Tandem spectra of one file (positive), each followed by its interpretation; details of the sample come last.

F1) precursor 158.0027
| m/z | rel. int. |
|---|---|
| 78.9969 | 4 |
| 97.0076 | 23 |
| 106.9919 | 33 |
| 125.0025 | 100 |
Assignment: Unknown. Retention time: 68 s.

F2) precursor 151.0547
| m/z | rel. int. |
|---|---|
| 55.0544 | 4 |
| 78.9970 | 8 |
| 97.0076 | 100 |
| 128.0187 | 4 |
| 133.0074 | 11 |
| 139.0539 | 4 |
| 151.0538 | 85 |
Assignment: Unknown. Retention time: 69 s.

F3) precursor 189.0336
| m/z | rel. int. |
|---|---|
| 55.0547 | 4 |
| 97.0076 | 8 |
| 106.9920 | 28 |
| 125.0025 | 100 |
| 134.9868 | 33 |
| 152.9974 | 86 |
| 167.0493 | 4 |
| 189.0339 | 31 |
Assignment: No confident match or formula. Retention time: 70 s.

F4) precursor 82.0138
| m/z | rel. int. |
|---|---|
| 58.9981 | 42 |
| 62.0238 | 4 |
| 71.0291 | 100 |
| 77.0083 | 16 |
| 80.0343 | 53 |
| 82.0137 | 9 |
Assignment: Unknown. Retention time: 75 s.

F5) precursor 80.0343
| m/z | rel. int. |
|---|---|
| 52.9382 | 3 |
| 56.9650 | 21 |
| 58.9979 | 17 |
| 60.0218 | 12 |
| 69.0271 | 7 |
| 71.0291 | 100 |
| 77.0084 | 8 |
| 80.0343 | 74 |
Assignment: No annotation. Retention time: 77 s.

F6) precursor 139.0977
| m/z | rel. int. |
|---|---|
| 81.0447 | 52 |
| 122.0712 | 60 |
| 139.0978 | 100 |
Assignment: Composition C6H11N4+; not identified further. Retention time: 87 s.
Peak formulas, by exact mass: m/z 81.0447 C4H5N2+; m/z 122.0712 C6H8N3+; m/z 139.0978 C6H11N4+ (precursor)

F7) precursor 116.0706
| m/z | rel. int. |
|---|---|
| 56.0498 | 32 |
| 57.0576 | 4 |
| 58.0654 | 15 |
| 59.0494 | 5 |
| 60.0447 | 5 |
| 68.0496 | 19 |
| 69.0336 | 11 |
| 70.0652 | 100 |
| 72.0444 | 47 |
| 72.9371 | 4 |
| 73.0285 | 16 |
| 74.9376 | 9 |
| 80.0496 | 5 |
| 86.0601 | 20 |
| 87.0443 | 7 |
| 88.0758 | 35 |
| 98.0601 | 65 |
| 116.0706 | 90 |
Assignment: Composition C5H10NO2+; not identified further. Retention time: 88 s.
Peak formulas, by exact mass: m/z 56.0498 C3H6N+; m/z 58.0654 C3H8N+; m/z 59.0494 C3H7O+; m/z 60.0447 C2H6NO+; m/z 68.0496 C4H6N+; m/z 69.0336 C4H5O+; m/z 70.0652 C4H8N+; m/z 72.0444 C3H6NO+; m/z 73.0285 C3H5O2+; m/z 80.0496 C5H6N+; m/z 86.0601 C4H8NO+; m/z 87.0443 C4H7O2+; m/z 88.0758 C4H10NO+; m/z 98.0601 C5H8NO+; m/z 116.0706 C5H10NO2+ (precursor)

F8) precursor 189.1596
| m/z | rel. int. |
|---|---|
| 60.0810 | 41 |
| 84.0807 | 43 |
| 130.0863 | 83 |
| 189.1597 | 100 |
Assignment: Composition C9H21N2O2+; not identified further. Retention time: 88 s.
Peak formulas, by exact mass: m/z 60.0810 C3H10N+; m/z 84.0807 C5H10N+; m/z 130.0863 C6H12NO2+; m/z 189.1597 C9H21N2O2+ (precursor)

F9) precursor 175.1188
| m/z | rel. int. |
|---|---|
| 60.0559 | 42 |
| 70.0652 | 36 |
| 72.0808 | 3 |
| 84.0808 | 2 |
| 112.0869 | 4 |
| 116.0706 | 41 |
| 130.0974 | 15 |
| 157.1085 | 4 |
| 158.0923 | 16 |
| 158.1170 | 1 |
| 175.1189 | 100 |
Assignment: Neutral formula C6H14N4O2 ([M+H]+); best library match Arginine, SMILES N=C(N)NCCCC(N)C(=O)O. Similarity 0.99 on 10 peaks. Retention time: 89 s.
Peak formulas, by exact mass: m/z 70.0652 C4H8N+; m/z 72.0808 C4H10N+; m/z 112.0869 C5H10N3+; m/z 116.0706 C5H10NO2+; m/z 130.0974 C5H12N3O+; m/z 157.1085 C6H13N4O+; m/z 158.0923 C6H12N3O2+; m/z 175.1189 C6H15N4O2+ (precursor)

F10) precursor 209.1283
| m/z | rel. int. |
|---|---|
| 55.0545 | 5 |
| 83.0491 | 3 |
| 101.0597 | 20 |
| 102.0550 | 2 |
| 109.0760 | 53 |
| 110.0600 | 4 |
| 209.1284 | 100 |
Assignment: Ion formula probably C11H17N2O2+. Retention time: 89 s.
Peak formulas, by exact mass: m/z 55.0545 C4H7+; m/z 83.0491 C5H7O+; m/z 101.0597 C5H9O2+; m/z 109.0760 C6H9N2+; m/z 110.0600 C6H8NO+; m/z 209.1284 C11H17N2O2+ (precursor)

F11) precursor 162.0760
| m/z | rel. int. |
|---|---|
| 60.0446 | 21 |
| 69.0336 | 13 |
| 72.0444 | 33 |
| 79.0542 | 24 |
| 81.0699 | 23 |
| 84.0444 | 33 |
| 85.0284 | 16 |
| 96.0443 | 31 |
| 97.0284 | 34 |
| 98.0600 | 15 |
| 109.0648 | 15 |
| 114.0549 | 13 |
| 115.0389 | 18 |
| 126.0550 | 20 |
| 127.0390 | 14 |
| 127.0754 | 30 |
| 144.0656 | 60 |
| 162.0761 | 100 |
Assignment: Composition C6H12NO4+; not identified further. Retention time: 89 s.
Peak formulas, by exact mass: m/z 60.0446 C2H6NO+; m/z 69.0336 C4H5O+; m/z 72.0444 C3H6NO+; m/z 84.0444 C4H6NO+; m/z 85.0284 C4H5O2+; m/z 96.0443 C5H6NO+; m/z 97.0284 C5H5O2+; m/z 98.0600 C5H8NO+; m/z 114.0549 C5H8NO2+; m/z 115.0389 C5H7O3+; m/z 126.0550 C6H8NO2+; m/z 127.0390 C6H7O3+; m/z 144.0656 C6H10NO3+; m/z 162.0761 C6H12NO4+ (precursor)

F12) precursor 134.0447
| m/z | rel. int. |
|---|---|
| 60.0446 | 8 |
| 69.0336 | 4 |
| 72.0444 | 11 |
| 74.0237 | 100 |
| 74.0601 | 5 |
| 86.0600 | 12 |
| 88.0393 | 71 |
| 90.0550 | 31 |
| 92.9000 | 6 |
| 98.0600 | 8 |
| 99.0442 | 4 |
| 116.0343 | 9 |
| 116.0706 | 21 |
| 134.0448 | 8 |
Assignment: Aspartic acid, NC(CC(=O)O)C(=O)O; C4H7NO4, [M+H]+. No standard was run. Likely class: Carboxylic acids and derivatives. Retention time: 90 s.
Structure candidates for C4H7NO4 [M+H]+, most likely first: Aspartic acid, NC(CC(=O)O)C(=O)O 0.99; none of these 0.01
Peak formulas, by exact mass: m/z 60.0446 C2H6NO+; m/z 72.0444 C3H6NO+; m/z 74.0237 C2H4NO2+; m/z 88.0393 C3H6NO2+; m/z 90.0550 C3H8NO2+; m/z 116.0343 C4H6NO3+; m/z 134.0448 C4H8NO4+ (precursor)

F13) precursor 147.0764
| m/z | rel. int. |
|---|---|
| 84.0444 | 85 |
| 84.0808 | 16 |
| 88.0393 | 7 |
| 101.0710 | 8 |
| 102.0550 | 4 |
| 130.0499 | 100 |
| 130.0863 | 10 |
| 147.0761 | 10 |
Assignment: Neutral formula C5H10N2O3 ([M+H]+); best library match Glutamine, SMILES NC(=O)CCC(N)C(=O)O. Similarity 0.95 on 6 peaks. Retention time: 90 s.
Peak formulas, by exact mass: m/z 84.0444 C4H6NO+; m/z 101.0710 C4H9N2O+; m/z 102.0550 C4H8NO2+; m/z 130.0499 C5H8NO3+; m/z 147.0761 C5H11N2O3+ (precursor)

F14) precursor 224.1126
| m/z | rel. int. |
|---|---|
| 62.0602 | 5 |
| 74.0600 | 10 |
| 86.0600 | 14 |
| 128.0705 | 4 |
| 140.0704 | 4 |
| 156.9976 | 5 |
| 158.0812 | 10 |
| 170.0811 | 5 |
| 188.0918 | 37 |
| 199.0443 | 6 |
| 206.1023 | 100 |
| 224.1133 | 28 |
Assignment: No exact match. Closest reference: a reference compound, CC(NC(C=O)C(O)C(O)C(O)CO)C(O)O ([M+H]+ 254.1234), shifted by -30.0106 (-CH2O). Ion C8H18NO6+, neutral C8H17NO6. The scaffold is a hypothesis. Retention time: 90 s.
Peak formulas, by exact mass: m/z 62.0602 C2H8NO+; m/z 74.0600 C3H8NO+; m/z 86.0600 C4H8NO+; m/z 128.0705 C6H10NO2+; m/z 140.0704 C7H10NO2+; m/z 158.0812 C7H12NO3+; m/z 170.0811 C8H12NO3+; m/z 188.0918 C8H14NO4+; m/z 206.1023 C8H16NO5+; m/z 224.1133 C8H18NO6+ (precursor)

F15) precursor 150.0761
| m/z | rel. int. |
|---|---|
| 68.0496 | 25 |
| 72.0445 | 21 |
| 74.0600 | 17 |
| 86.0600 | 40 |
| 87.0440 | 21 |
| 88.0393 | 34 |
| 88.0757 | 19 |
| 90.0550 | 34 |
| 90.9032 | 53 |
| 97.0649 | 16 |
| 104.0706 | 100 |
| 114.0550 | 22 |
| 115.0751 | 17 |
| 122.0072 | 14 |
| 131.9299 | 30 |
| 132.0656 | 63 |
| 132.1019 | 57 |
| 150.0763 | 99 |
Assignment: Ion C5H12NO4+, likely [M+H]+ of C5H11NO4; structure open. Likely class: Carboxylic acids and derivatives. Retention time: 90 s.
Structure candidates for C5H11NO4 [M+H]+, most likely first: 2-[[(2R)-1,1-dihydroxypropan-2-yl]amino]acetic acid, CC(NCC(=O)O)C(O)O 0.12; 3-hydroxy-2-(2-hydroxyethylamino)propanoic acid, O=C(O)C(CO)NCCO 0.10; none of these 0.78
Peak formulas, by exact mass: m/z 68.0496 C4H6N+; m/z 72.0445 C3H6NO+; m/z 74.0600 C3H8NO+; m/z 86.0600 C4H8NO+; m/z 87.0440 C4H7O2+; m/z 88.0393 C3H6NO2+; m/z 88.0757 C4H10NO+; m/z 90.0550 C3H8NO2+; m/z 104.0706 C4H10NO2+; m/z 114.0550 C5H8NO2+; m/z 132.0656 C5H10NO3+; m/z 150.0763 C5H12NO4+ (precursor)

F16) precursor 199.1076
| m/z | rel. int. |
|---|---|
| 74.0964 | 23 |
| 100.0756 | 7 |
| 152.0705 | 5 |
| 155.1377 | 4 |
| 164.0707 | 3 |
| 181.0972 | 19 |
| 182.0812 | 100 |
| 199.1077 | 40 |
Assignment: Composition C9H15N2O3+; not identified further. Retention time: 90 s.
Peak formulas, by exact mass: m/z 74.0964 C4H12N+; m/z 100.0756 C5H10NO+; m/z 152.0705 C8H10NO2+; m/z 181.0972 C9H13N2O2+; m/z 182.0812 C9H12NO3+; m/z 199.1077 C9H15N2O3+ (precursor)

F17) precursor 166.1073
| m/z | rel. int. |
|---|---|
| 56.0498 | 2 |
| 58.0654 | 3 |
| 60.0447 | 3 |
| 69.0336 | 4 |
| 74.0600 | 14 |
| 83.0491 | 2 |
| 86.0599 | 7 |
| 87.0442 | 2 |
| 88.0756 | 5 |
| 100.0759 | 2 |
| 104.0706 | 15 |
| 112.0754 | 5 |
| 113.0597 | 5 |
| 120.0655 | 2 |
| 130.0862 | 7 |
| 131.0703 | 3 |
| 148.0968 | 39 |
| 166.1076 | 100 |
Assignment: Composition C6H16NO4+; not identified further. Retention time: 91 s.
Peak formulas, by exact mass: m/z 56.0498 C3H6N+; m/z 58.0654 C3H8N+; m/z 60.0447 C2H6NO+; m/z 69.0336 C4H5O+; m/z 74.0600 C3H8NO+; m/z 83.0491 C5H7O+; m/z 86.0599 C4H8NO+; m/z 87.0442 C4H7O2+; m/z 88.0756 C4H10NO+; m/z 100.0759 C5H10NO+; m/z 104.0706 C4H10NO2+; m/z 112.0754 C6H10NO+; m/z 113.0597 C6H9O2+; m/z 120.0655 C4H10NO3+; m/z 130.0862 C6H12NO2+; m/z 131.0703 C6H11O3+; m/z 148.0968 C6H14NO3+; m/z 166.1076 C6H16NO4+ (precursor)

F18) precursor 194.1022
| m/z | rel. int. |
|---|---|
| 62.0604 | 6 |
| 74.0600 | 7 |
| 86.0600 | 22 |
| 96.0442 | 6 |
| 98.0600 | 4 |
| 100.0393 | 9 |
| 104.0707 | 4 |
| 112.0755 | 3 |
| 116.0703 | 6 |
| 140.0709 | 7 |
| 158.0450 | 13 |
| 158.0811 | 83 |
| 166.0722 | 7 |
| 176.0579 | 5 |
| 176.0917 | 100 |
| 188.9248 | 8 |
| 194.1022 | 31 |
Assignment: Ion C7H16NO5+, likely [M+H]+ of C7H15NO5; structure open. Retention time: 91 s.
Structure candidates for C7H15NO5 [M+H]+, most likely first: 5-(ethylamino)oxane-2,3,4,6-tetrol, CCNC1C(O)OC(O)C(O)C1O 0.05; 2-(ethylaminooxy)-3,4,5-trihydroxypentanal, CCNOC(C=O)C(O)C(O)CO 0.04; N-Methylglucosamine, CNC(C=O)C(O)C(O)C(O)CO 0.03; none of these 0.88
Peak formulas, by exact mass: m/z 62.0604 C2H8NO+; m/z 74.0600 C3H8NO+; m/z 86.0600 C4H8NO+; m/z 96.0442 C5H6NO+; m/z 100.0393 C4H6NO2+; m/z 116.0703 C5H10NO2+; m/z 140.0709 C7H10NO2+; m/z 158.0811 C7H12NO3+; m/z 176.0917 C7H14NO4+; m/z 194.1022 C7H16NO5+ (precursor)

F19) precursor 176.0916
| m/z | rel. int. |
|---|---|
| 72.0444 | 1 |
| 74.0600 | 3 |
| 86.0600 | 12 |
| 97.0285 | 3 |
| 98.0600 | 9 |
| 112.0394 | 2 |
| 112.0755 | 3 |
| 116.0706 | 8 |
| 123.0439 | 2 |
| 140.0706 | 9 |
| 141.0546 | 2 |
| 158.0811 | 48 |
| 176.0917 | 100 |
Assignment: Composition C7H14NO4+; not identified further. Retention time: 91 s.
Peak formulas, by exact mass: m/z 74.0600 C3H8NO+; m/z 86.0600 C4H8NO+; m/z 97.0285 C5H5O2+; m/z 98.0600 C5H8NO+; m/z 112.0755 C6H10NO+; m/z 116.0706 C5H10NO2+; m/z 140.0706 C7H10NO2+; m/z 158.0811 C7H12NO3+; m/z 176.0917 C7H14NO4+ (precursor)

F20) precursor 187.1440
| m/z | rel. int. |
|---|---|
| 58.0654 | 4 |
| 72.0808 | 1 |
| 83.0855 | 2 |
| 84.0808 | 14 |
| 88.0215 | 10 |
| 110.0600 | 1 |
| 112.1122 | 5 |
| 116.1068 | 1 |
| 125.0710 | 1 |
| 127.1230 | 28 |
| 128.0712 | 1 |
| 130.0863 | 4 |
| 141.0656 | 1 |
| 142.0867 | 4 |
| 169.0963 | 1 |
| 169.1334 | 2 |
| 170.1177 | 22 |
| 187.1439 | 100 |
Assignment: Ion C9H19N2O2+, likely [M+H]+ of C9H18N2O2; structure open. Retention time: 91 s.
Structure candidates for C9H18N2O2 [M+H]+, most likely first: 2-[1-(3-aminopropyl)pyrrolidin-2-yl]acetic acid, NCCCN1CCCC1CC(=O)O 0.44; none of these 0.56
Peak formulas, by exact mass: m/z 58.0654 C3H8N+; m/z 83.0855 C6H11+; m/z 84.0808 C5H10N+; m/z 112.1122 C7H14N+; m/z 116.1068 C6H14NO+; m/z 127.1230 C7H15N2+; m/z 130.0863 C6H12NO2+; m/z 142.0867 C7H12NO2+; m/z 169.1334 C9H17N2O+; m/z 170.1177 C9H16NO2+; m/z 187.1439 C9H19N2O2+ (precursor)

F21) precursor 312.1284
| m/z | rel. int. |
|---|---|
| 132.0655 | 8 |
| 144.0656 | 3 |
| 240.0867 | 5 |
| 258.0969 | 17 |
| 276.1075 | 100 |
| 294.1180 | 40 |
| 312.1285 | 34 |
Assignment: Ion C11H22NO9+, likely [M+H]+ of C11H21NO9; structure open. Retention time: 92 s.
Peak formulas, by exact mass: m/z 132.0655 C5H10NO3+; m/z 240.0867 C11H14NO5+; m/z 258.0969 C11H16NO6+; m/z 276.1075 C11H18NO7+; m/z 294.1180 C11H20NO8+; m/z 312.1285 C11H22NO9+ (precursor)

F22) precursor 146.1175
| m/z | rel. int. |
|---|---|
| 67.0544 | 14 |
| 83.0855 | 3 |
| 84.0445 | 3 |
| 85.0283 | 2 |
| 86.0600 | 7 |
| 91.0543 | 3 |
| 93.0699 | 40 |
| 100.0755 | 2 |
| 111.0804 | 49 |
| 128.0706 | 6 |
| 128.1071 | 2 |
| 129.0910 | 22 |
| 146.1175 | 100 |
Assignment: Composition C7H16NO2+; not identified further. Retention time: 92 s.
Peak formulas, by exact mass: m/z 67.0544 C5H7+; m/z 83.0855 C6H11+; m/z 84.0445 C4H6NO+; m/z 86.0600 C4H8NO+; m/z 93.0699 C7H9+; m/z 111.0804 C7H11O+; m/z 128.1071 C7H14NO+; m/z 129.0910 C7H13O2+; m/z 146.1175 C7H16NO2+ (precursor)

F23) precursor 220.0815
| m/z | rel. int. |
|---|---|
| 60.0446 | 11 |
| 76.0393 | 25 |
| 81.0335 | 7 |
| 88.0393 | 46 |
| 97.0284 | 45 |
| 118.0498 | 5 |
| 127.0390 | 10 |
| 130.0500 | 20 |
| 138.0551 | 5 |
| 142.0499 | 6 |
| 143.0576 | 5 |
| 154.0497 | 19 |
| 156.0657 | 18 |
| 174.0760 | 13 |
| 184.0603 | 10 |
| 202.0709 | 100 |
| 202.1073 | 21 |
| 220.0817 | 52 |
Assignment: Composition C8H14NO6+; not identified further. Likely class: Carboxylic acids and derivatives. Retention time: 92 s.
Peak formulas, by exact mass: m/z 60.0446 C2H6NO+; m/z 76.0393 C2H6NO2+; m/z 81.0335 C5H5O+; m/z 88.0393 C3H6NO2+; m/z 97.0284 C5H5O2+; m/z 118.0498 C4H8NO3+; m/z 127.0390 C6H7O3+; m/z 130.0500 C5H8NO3+; m/z 138.0551 C7H8NO2+; m/z 142.0499 C6H8NO3+; m/z 154.0497 C7H8NO3+; m/z 156.0657 C7H10NO3+; m/z 174.0760 C7H12NO4+; m/z 184.0603 C8H10NO4+; m/z 202.0709 C8H12NO5+; m/z 220.0817 C8H14NO6+ (precursor)

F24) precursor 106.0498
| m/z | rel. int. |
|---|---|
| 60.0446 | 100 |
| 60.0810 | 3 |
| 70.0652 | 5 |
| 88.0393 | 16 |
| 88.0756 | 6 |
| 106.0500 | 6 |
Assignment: Composition C3H8NO3+; not identified further. Retention time: 93 s.
Peak formulas, by exact mass: m/z 60.0446 C2H6NO+; m/z 88.0393 C3H6NO2+; m/z 106.0500 C3H8NO3+ (precursor)

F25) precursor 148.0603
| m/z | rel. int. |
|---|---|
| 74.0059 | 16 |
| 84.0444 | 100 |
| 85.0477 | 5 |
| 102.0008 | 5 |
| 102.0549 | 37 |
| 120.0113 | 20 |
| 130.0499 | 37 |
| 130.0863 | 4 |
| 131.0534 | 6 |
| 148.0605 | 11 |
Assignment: [M+H]+, C5H9NO4, NC(CCC(=O)O)C(=O)O, glutamic acid [level 2]. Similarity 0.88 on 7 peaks. Retention time: 93 s.
Peak formulas, by exact mass: m/z 84.0444 C4H6NO+; m/z 102.0549 C4H8NO2+; m/z 130.0499 C5H8NO3+; m/z 148.0605 C5H10NO4+ (precursor)

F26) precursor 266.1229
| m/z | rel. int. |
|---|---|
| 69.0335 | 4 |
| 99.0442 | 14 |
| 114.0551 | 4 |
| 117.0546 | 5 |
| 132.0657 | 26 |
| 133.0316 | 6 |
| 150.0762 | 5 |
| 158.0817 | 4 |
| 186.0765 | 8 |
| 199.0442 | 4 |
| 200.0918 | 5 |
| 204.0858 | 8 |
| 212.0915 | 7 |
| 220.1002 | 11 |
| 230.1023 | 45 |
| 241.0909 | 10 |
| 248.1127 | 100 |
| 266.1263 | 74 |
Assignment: Unassigned. Retention time: 94 s.

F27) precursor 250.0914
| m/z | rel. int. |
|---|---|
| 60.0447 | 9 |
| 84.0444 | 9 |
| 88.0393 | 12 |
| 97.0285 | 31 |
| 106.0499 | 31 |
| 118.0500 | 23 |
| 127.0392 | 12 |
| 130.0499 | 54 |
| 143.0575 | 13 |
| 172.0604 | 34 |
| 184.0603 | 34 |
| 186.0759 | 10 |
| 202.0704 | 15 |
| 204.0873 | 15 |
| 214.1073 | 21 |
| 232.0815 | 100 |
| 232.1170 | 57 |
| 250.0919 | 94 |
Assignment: Composition C9H16NO7+; not identified further. Retention time: 94 s.
Structure candidates for C9H17NO8 [M+H-H2O]+, most likely first: N-(1-Deoxy-1-fructosyl)serine, O=C(O)C(CO)NCC1(O)OC(CO)C(O)C1O 0.06; O=C(O)C(CO)NCC(=O)C(O)C(O)C(O)CO 0.05; O=C(O)C(CO)NCC1(O)OCC(O)C(O)C1O 0.05; O=CC(NC(CO)C(=O)O)C(O)C(O)C(O)CO (in silico) 0.03; none of these 0.81
Peak formulas, by exact mass: m/z 60.0447 C2H6NO+; m/z 84.0444 C4H6NO+; m/z 88.0393 C3H6NO2+; m/z 97.0285 C5H5O2+; m/z 106.0499 C3H8NO3+; m/z 118.0500 C4H8NO3+; m/z 127.0392 C6H7O3+; m/z 130.0499 C5H8NO3+; m/z 172.0604 C7H10NO4+; m/z 184.0603 C8H10NO4+; m/z 186.0759 C8H12NO4+; m/z 202.0704 C8H12NO5+; m/z 204.0873 C8H14NO5+; m/z 232.0815 C9H14NO6+; m/z 250.0919 C9H16NO7+ (precursor)

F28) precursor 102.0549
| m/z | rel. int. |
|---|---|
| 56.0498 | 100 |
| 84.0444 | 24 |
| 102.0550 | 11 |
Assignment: Composition C4H8NO2+; not identified further. May be an in-source fragment. Retention time: 94 s.
Peak formulas, by exact mass: m/z 56.0498 C3H6N+; m/z 84.0444 C4H6NO+; m/z 102.0550 C4H8NO2+ (precursor)

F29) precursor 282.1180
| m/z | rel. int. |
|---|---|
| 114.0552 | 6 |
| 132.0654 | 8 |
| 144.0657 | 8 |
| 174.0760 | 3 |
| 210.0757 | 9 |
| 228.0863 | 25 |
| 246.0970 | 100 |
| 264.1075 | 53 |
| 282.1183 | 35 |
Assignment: Ion C10H20NO8+, likely [M+H]+ of C10H19NO8; structure open. Retention time: 95 s.
Peak formulas, by exact mass: m/z 114.0552 C5H8NO2+; m/z 132.0654 C5H10NO3+; m/z 144.0657 C6H10NO3+; m/z 210.0757 C10H12NO4+; m/z 228.0863 C10H14NO5+; m/z 246.0970 C10H16NO6+; m/z 264.1075 C10H18NO7+; m/z 282.1183 C10H20NO8+ (precursor)

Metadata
Organism: Homo sapiens
Preparation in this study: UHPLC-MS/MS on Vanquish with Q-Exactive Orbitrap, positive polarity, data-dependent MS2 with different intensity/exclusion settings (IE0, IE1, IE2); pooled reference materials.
Run details: extract: wet; treatment: vegan diet; material: stool; method: LC-MS/MS positive, data-dependent MS2 setting IE0
Data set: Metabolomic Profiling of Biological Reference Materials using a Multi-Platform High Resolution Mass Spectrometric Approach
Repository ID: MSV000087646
